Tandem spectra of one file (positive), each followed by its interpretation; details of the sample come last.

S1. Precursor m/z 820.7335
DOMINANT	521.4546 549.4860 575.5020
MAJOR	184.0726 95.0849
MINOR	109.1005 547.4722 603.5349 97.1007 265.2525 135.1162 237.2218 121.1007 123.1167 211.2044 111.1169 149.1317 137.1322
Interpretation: triacylglycerol; TG 48:2; C51H94O6; [M+NH4]+. tR 69.6 min.
Annotated peaks: 95.0849: C7H11+; 97.1007: C7H13+; 109.1005: C8H13+; 111.1169: C8H15+; 121.1007: C9H13+; 123.1167: C9H15+; 135.1162: C10H15+; 137.1322: C10H17+; 149.1317: C11H17+; 211.2044: C14H27O+; 265.2525: C18H33O+; 521.4546: C33H61O4+; 547.4722: C35H63O4+; 549.4860: C35H65O4+; 575.5020: C37H67O4+; 603.5349: C39H71O4+

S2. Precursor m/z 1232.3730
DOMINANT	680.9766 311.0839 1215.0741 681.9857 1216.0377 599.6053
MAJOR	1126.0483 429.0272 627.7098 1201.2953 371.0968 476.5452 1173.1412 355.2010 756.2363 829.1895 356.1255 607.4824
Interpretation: No annotation. tR 68.9 min.

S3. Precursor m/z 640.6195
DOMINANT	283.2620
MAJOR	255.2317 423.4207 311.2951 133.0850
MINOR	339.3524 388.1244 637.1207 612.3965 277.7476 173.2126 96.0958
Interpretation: Ion formula C40H82NO4+; adduct and structure open. tR 69.2 min.
Annotated peaks: 255.2317: C16H31O2+; 283.2620: C18H35O2+
Structure candidates for C40H78O4 [M+NH4]+, most likely first: 7-docosanoyloxyoctadecanoic acid, CCCCCCCCCCCCCCCCCCCCCC(=O)OC(CCCCCCCCCCC)CCCCCC(=O)O 0.10; something else 0.90

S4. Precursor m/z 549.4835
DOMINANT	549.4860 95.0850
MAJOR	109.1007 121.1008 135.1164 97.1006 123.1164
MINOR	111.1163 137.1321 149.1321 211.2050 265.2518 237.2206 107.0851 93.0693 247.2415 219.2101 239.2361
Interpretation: Ion formula C35H65O4+; adduct and structure open. Likely class: Glycerolipids. tR 69.7 min.
Annotated peaks: 93.0693: C7H9+; 95.0850: C7H11+; 97.1006: C7H13+; 107.0851: C8H11+; 109.1007: C8H13+; 111.1163: C8H15+; 121.1008: C9H13+; 123.1164: C9H15+; 135.1164: C10H15+; 137.1321: C10H17+; 149.1321: C11H17+; 211.2050: C14H27O+; 219.2101: C16H27+; 237.2206: C16H29O+; 239.2361: C16H31O+; 247.2415: C18H31+; 265.2518: C18H33O+; 549.4860: C35H65O4+ precursor

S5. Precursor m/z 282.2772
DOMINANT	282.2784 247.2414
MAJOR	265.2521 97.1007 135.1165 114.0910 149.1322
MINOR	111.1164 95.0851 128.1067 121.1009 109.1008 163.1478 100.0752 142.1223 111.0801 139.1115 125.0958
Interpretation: C18H35NO, seen as [M+H]+: FA 18:1 amide. (fatty acid amide). tR 69.3 min.
Annotated peaks: 95.0851: C7H11+; 97.1007: C7H13+; 100.0752: C5H10NO+; 109.1008: C8H13+; 111.0801: C7H11O+; 111.1164: C8H15+; 114.0910: C6H12NO+; 121.1009: C9H13+; 125.0958: C8H13O+; 128.1067: C7H14NO+; 135.1165: C10H15+; 139.1115: C9H15O+; 142.1223: C8H16NO+; 149.1322: C11H17+; 247.2414: C18H31+ (H2O + NH3 lost); 265.2521: C18H33O+ (NH3 lost); 282.2784: C18H36NO+ precursor

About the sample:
Organism: Homo sapiens
Mass spectrometer: LTQ Orbitrap Velos
Treatment: mock infection
Method: lipidomics, positive mode
Time: 7 hours
Material: Calu-3 2B4 cells
Data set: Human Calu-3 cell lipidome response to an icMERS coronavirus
